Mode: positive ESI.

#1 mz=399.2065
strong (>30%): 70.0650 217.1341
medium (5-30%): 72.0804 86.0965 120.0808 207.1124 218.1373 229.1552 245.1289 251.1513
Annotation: Fragment formulas: 217.1341 C13H17N2O+, 70.0650 C4H8N+. Ion C21H27N4O4+, likely [M+H]+ of C21H26N4O4; structure open. Confidence 0.97. Elutes at 16.4 min.

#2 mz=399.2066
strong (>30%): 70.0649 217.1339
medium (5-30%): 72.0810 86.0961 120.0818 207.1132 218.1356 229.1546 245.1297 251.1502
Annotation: Ion C21H27N4O4+, likely [M+H]+ of C21H26N4O4; structure open. Confidence 0.97. Elutes at 16.5 min.

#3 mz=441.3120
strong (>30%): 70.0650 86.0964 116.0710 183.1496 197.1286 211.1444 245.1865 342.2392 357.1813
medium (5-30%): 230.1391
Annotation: Assigned ions: 342.2392 C17H32N3O4+, 211.1444 C11H19N2O2+, 197.1286 C10H17N2O2+, 183.1496 C10H19N2O+, 86.0964 C5H12N+, 70.0650 C4H8N+. Ion C22H41N4O5+, likely [M+H]+ of C22H40N4O5; structure open. Confidence 0.99. Elutes at 16.5 min.

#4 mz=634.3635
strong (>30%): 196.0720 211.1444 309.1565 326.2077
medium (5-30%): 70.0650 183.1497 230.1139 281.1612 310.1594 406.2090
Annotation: Assigned ions: 326.2077 C16H28N3O4+, 309.1565 C14H21N4O4+, 230.1139 C9H16N3O4+, 211.1444 C11H19N2O2+, 196.0720 C8H10N3O3+, 183.1497 C10H19N2O+. Ion C30H48N7O8+, likely [M+H]+ of C30H47N7O8; structure open. Likely class: Polypeptides. Confidence 0.99. Elutes at 16.5 min.

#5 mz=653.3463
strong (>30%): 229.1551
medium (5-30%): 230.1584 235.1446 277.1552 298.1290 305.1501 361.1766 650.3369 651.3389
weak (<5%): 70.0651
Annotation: Fragments: 361.1766 C19H25N2O5+, 305.1501 C16H21N2O4+, 298.1290 C14H20NO6+, 277.1552 C15H21N2O3+, 235.1446 C13H19N2O2+, 229.1551 C11H21N2O3+. Ion C31H49N4O11+, likely [M+H]+ of C31H48N4O11; structure open. Likely class: Carboxylic acids and derivatives. Confidence 0.92. Elutes at 16.6 min.
Chance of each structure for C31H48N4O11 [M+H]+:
CCC(C)C(NC(=O)C1CCCN1C(=O)C(NC(=O)C(Cc1ccc(O)cc1)NCC(=O)C(O)C(O)C(O)CO)C(C)C)C(=O)O (in silico), p=0.05
CC(C)CC(NC(=O)C1CCCN1C(=O)C(NC(=O)C(Cc1ccc(O)cc1)NCC(=O)C(O)C(O)C(O)CO)C(C)C)C(=O)O (in silico), p=0.05
other, p=0.90

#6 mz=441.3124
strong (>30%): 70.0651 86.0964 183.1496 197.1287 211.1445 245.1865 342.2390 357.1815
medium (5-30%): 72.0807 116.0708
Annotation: Main product ions: 342.2390 C17H32N3O4+, 211.1445 C11H19N2O2+, 183.1496 C10H19N2O+, 70.0651 C4H8N+. Ion C22H41N4O5+, likely [M+H]+ of C22H40N4O5; structure open. Confidence 0.99. Elutes at 16.6 min.

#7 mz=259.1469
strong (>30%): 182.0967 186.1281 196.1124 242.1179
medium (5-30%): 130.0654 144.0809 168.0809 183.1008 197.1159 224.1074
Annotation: Peaks explained: 242.1179 C15H16NO2+, 196.1124 C14H14N+, 186.1281 C13H16N+, 182.0967 C13H12N+, 168.0809 C12H10N+, 144.0809 C10H10N+. Ion C15H19N2O2+, likely [M+H]+ of C15H18N2O2; structure open. Confidence 0.97. Elutes at 16.6 min.
Chance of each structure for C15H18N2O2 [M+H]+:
CCCC1NC(C(=O)O)Cc2c1[nH]c1ccccc21, p=0.22
CCC1(C)NC(C(=O)O)Cc2c1[nH]c1ccccc21, p=0.09
CC(C)C1NC(C(=O)O)Cc2c1[nH]c1ccccc21, p=0.05
other, p=0.64

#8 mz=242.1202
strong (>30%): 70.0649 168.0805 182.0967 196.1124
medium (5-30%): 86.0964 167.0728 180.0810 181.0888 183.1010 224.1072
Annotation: Fragment formulas: 224.1072 C15H14NO+, 196.1124 C14H14N+, 182.0967 C13H12N+, 180.0810 C13H10N+, 168.0805 C12H10N+, 70.0649 C4H8N+. The ion is C15H16NO2+. Confidence 0.99. Elutes at 16.6 min.

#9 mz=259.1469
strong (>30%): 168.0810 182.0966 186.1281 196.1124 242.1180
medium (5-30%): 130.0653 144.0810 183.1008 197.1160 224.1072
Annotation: Peaks explained: 242.1180 C15H16NO2+, 196.1124 C14H14N+, 186.1281 C13H16N+, 182.0966 C13H12N+. Ion C15H19N2O2+, likely [M+H]+ of C15H18N2O2; structure open. Confidence 0.97. Elutes at 16.6 min.
Chance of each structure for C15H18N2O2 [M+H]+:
CCCC1NC(C(=O)O)Cc2c1[nH]c1ccccc21, p=0.23
CCC1(C)NC(C(=O)O)Cc2c1[nH]c1ccccc21, p=0.09
CC(C)C1NC(C(=O)O)Cc2c1[nH]c1ccccc21, p=0.05
other, p=0.63

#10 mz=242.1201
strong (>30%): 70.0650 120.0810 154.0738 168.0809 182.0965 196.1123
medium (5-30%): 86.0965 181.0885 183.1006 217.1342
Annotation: Fragment formulas: 196.1123 C14H14N+, 182.0965 C13H12N+, 168.0809 C12H10N+, 120.0810 C8H10N+, 70.0650 C4H8N+. The ion is C15H16NO2+. Confidence 1.00. Elutes at 16.7 min.

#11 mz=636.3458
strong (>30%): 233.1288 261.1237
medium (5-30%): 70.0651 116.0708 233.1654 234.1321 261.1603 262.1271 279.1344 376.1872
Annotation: Ion C34H46N5O7+, likely [M+H]+ of C34H45N5O7; structure open. Confidence 1.00. Elutes at 16.7 min.
Chance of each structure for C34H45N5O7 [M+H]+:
CCC(C)C(NC(=O)C(N)Cc1ccccc1)C(=O)N1CCCC1C(=O)NC(Cc1ccc(O)cc1)C(=O)N1CCCC1C(=O)O (in silico), p=0.07
CC(C)CC(NC(=O)C(N)Cc1ccccc1)C(=O)N1CCCC1C(=O)NC(Cc1ccc(O)cc1)C(=O)N1CCCC1C(=O)O (in silico), p=0.05
other, p=0.88

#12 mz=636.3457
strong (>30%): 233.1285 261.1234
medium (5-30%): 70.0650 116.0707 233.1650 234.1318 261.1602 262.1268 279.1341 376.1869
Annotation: Ion C34H46N5O7+, likely [M+H]+ of C34H45N5O7; structure open. Confidence 1.00. Elutes at 16.7 min.
Chance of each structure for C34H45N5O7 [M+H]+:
CCC(C)C(NC(=O)C(N)Cc1ccccc1)C(=O)N1CCCC1C(=O)NC(Cc1ccc(O)cc1)C(=O)N1CCCC1C(=O)O (in silico), p=0.07
CC(C)CC(NC(=O)C(N)Cc1ccccc1)C(=O)N1CCCC1C(=O)NC(Cc1ccc(O)cc1)C(=O)N1CCCC1C(=O)O (in silico), p=0.05
other, p=0.88

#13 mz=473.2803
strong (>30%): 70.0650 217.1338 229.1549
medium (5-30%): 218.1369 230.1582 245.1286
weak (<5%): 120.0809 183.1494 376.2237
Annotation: Fragment formulas: 245.1286 C14H17N2O2+, 229.1549 C11H21N2O3+, 217.1338 C13H17N2O+, 70.0650 C4H8N+. The ion is C25H37N4O5+. Likely class: Polypeptides. Confidence 0.94. Elutes at 16.8 min.

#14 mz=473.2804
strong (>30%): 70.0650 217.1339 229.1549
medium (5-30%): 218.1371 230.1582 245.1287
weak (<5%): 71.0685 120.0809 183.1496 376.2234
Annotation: Fragment formulas: 229.1549 C11H21N2O3+, 217.1339 C13H17N2O+, 70.0650 C4H8N+. The ion is C25H37N4O5+. Likely class: Polypeptides. Confidence 0.94. Elutes at 16.8 min.

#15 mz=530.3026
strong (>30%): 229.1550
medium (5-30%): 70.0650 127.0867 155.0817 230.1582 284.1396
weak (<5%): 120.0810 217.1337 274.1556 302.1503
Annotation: Peaks explained: 229.1550 C11H21N2O3+, 155.0817 C7H11N2O2+. Ion C27H40N5O6+, likely [M+H]+ of C27H39N5O6; structure open. Likely class: Polypeptides. Confidence 0.99. Elutes at 16.9 min.
Chance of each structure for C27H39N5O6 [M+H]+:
CCC(C)C(NC(=O)C1CCCN1C(=O)C(Cc1ccccc1)NC(=O)C1CCCN1C(=O)CN)C(=O)O, p=0.49
CC(C)CC(NC(=O)C1CCCN1C(=O)C(Cc1ccccc1)NC(=O)C1CCCN1C(=O)CN)C(=O)O, p=0.21
other, p=0.30

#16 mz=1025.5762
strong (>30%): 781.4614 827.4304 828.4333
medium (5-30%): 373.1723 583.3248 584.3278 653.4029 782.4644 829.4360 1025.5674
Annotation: Unknown. Elutes at 17.1 min.

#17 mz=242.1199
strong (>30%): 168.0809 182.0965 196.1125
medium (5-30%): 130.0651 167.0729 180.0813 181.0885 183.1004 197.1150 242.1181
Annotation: Main product ions: 196.1125 C14H14N+, 182.0965 C13H12N+, 168.0809 C12H10N+, 130.0651 C9H8N+. The ion is C15H16NO2+. Confidence 0.99. Elutes at 17.1 min.

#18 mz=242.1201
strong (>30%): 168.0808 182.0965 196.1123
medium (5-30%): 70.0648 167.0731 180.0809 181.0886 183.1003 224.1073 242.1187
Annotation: Fragments: 196.1123 C14H14N+, 182.0965 C13H12N+. The ion is C15H16NO2+. Confidence 0.99. Elutes at 17.1 min.

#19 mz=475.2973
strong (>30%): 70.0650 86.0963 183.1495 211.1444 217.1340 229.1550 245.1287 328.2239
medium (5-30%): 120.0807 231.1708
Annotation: Main product ions: 245.1287 C14H17N2O2+, 229.1550 C11H21N2O3+, 217.1340 C13H17N2O+, 211.1444 C11H19N2O2+, 183.1495 C10H19N2O+, 70.0650 C4H8N+. Ion C25H39N4O5+, likely [M+H]+ of C25H38N4O5; structure open. Likely class: Polypeptides. Confidence 0.95. Elutes at 17.2 min.
Chance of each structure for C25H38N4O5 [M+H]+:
CCC(C)C(NC(=O)C1CCCN1C(=O)C(N)Cc1ccccc1)C(=O)NC(C(=O)O)C(C)C, p=0.08
CC(C)CC(NC(=O)C1CCCN1C(=O)C(N)Cc1ccccc1)C(=O)NC(C(=O)O)C(C)C (in silico), p=0.07
other, p=0.85

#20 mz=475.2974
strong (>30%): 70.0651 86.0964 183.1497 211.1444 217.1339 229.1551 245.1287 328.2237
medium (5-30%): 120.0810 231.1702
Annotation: Assigned ions: 245.1287 C14H17N2O2+, 229.1551 C11H21N2O3+, 217.1339 C13H17N2O+, 211.1444 C11H19N2O2+, 183.1497 C10H19N2O+, 70.0651 C4H8N+. Ion C25H39N4O5+, likely [M+H]+ of C25H38N4O5; structure open. Likely class: Polypeptides. Confidence 0.95. Elutes at 17.2 min.
Chance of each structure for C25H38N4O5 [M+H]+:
CCC(C)C(NC(=O)C1CCCN1C(=O)C(N)Cc1ccccc1)C(=O)NC(C(=O)O)C(C)C, p=0.08
CC(C)CC(NC(=O)C1CCCN1C(=O)C(N)Cc1ccccc1)C(=O)NC(C(=O)O)C(C)C (in silico), p=0.07
other, p=0.85

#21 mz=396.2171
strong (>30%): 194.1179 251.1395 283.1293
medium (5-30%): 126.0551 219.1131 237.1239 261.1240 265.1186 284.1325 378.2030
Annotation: Peaks explained: 283.1293 C13H19N2O5+, 251.1395 C13H19N2O3+, 194.1179 C11H16NO2+. Ion C19H30N3O6+, likely [M+H]+ of C19H29N3O6; structure open. Confidence 0.75. Elutes at 17.3 min.

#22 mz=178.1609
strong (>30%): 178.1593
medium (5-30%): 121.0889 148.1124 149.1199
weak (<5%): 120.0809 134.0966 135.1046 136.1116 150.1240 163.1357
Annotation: Ion C12H20N+, likely [M+H]+ of C12H19N; structure open. Confidence 0.91. Elutes at 17.4 min.

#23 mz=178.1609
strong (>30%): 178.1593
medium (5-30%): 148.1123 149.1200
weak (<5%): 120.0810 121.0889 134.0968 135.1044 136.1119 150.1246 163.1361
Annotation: Peaks explained: 148.1123 C10H14N+, 136.1119 C9H14N+. Ion C12H20N+, likely [M+H]+ of C12H19N; structure open. Confidence 0.92. Elutes at 17.4 min.

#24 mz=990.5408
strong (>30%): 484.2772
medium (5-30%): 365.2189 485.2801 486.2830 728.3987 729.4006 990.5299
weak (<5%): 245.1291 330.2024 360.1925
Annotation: No confident match or formula. Elutes at 17.5 min.

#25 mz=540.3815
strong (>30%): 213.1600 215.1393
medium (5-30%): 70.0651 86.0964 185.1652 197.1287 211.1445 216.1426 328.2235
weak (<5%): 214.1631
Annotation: Assigned ions: 215.1393 C10H19N2O3+, 213.1600 C11H21N2O2+, 185.1652 C10H21N2O+. Ion C27H50N5O6+, likely [M+H]+ of C27H49N5O6; structure open. Confidence 0.96. Elutes at 17.6 min.

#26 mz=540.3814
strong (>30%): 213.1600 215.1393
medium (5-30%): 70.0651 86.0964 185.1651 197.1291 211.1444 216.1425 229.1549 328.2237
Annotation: Peaks explained: 328.2237 C16H30N3O4+, 215.1393 C10H19N2O3+, 213.1600 C11H21N2O2+, 185.1651 C10H21N2O+, 86.0964 C5H12N+, 70.0651 C4H8N+. Ion C27H50N5O6+, likely [M+H]+ of C27H49N5O6; structure open. Confidence 0.97. Elutes at 17.6 min.

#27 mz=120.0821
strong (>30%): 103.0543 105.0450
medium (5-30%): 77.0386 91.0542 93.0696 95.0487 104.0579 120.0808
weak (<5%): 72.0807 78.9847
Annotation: Peaks explained: 103.0543 C8H7+, 91.0542 C7H7+. The ion is C8H10N+. Confidence 1.00. Elutes at 17.6 min.

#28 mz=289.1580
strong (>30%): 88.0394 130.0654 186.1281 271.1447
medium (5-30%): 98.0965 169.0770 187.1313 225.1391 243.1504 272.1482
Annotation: Assigned ions: 271.1447 C16H19N2O2+, 243.1504 C15H19N2O+, 225.1391 C15H17N2+, 186.1281 C13H16N+, 130.0654 C9H8N+, 88.0394 C3H6NO2+. Ion C16H21N2O3+, likely [M+H]+ of C16H20N2O3; structure open. Confidence 0.97. Elutes at 17.6 min.
Chance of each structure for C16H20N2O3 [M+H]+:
CC(C)CC(NCC(=O)c1c[nH]c2ccccc12)C(=O)O (in silico), p=0.17
other, p=0.83

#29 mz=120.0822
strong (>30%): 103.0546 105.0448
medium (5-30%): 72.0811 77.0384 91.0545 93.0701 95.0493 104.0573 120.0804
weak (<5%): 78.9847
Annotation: Peaks explained: 103.0546 C8H7+, 93.0701 C7H9+, 91.0545 C7H7+, 77.0384 C6H5+. The ion is C8H10N+. Confidence 1.00. Elutes at 17.6 min.

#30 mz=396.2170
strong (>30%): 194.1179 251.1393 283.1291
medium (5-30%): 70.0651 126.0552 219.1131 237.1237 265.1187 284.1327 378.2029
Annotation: Fragments: 283.1291 C13H19N2O5+, 251.1393 C13H19N2O3+, 194.1179 C11H16NO2+. Ion C19H30N3O6+, likely [M+H]+ of C19H29N3O6; structure open. Confidence 0.75. Elutes at 17.8 min.

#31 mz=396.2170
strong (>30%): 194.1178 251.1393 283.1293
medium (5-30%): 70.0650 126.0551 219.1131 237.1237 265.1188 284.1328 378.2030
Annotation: Peaks explained: 283.1293 C13H19N2O5+, 194.1178 C11H16NO2+. Ion C19H30N3O6+, likely [M+H]+ of C19H29N3O6; structure open. Confidence 0.75. Elutes at 17.8 min.

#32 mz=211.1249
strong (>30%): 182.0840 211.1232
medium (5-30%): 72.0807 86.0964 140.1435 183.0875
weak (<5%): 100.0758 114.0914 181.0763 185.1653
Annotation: Assigned ions: 181.0763 C12H9N2+, 72.0807 C4H10N+. Ion C14H15N2+, likely [M+H]+ of C14H14N2; structure open. Confidence 0.99. Elutes at 18.0 min.
Chance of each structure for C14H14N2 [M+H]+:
1-propyl-9H-pyrido[3,4-b]indole, CCCc1nccc2c1[nH]c1ccccc12, p=0.33
3-Amino-9-ethylcarbazole, CCn1c2ccccc2c2cc(N)ccc21, p=0.13
other, p=0.54

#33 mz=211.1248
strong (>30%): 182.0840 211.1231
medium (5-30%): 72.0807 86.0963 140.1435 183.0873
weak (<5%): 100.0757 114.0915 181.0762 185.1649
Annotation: Ion C14H15N2+, likely [M+H]+ of C14H14N2; structure open. Confidence 0.99. Elutes at 18.0 min.
Chance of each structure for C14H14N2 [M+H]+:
1-propyl-9H-pyrido[3,4-b]indole, CCCc1nccc2c1[nH]c1ccccc12, p=0.33
3-Amino-9-ethylcarbazole, CCn1c2ccccc2c2cc(N)ccc21, p=0.13
other, p=0.54

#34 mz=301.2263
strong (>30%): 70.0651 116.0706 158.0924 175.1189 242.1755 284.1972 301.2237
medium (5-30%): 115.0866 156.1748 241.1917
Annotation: Peaks explained: 242.1755 C13H24NO3+, 158.0924 C6H12N3O2+. Ion C14H29N4O3+, likely [M+H]+ of C14H28N4O3; structure open. Likely class: Carboxylic acids and derivatives. Confidence 0.95. Elutes at 18.0 min.

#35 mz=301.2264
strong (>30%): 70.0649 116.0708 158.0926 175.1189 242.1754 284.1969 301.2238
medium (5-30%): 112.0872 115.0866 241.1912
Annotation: Main product ions: 242.1754 C13H24NO3+, 175.1189 C6H15N4O2+, 158.0926 C6H12N3O2+. Ion C14H29N4O3+, likely [M+H]+ of C14H28N4O3; structure open. Confidence 0.96. Elutes at 18.0 min.

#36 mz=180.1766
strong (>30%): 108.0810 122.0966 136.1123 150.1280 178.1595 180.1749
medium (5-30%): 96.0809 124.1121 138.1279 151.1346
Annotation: Main product ions: 150.1280 C10H16N+, 138.1279 C9H16N+, 136.1123 C9H14N+, 122.0966 C8H12N+, 108.0810 C7H10N+, 96.0809 C6H10N+. Ion C12H22N+, likely [M+H]+ of C12H21N; structure open. Confidence 0.98. Elutes at 18.2 min.

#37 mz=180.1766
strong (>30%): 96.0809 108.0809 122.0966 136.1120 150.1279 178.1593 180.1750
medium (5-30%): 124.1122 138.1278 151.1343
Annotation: Fragments: 150.1279 C10H16N+, 136.1120 C9H14N+, 108.0809 C7H10N+. The ion is C12H22N+. Confidence 1.00. Elutes at 18.2 min.

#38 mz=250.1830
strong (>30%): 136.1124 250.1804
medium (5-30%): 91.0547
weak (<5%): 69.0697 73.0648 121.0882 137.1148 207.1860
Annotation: Fragments: 136.1124 C9H14N+, 91.0547 C7H7+. The ion is C15H24NO2+. Confidence 1.00. Elutes at 18.2 min.

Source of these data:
Instrument: maXis
Preparation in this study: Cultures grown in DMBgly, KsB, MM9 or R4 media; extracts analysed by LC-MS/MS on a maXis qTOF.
This injection: run type: medium control; medium: MM9
Data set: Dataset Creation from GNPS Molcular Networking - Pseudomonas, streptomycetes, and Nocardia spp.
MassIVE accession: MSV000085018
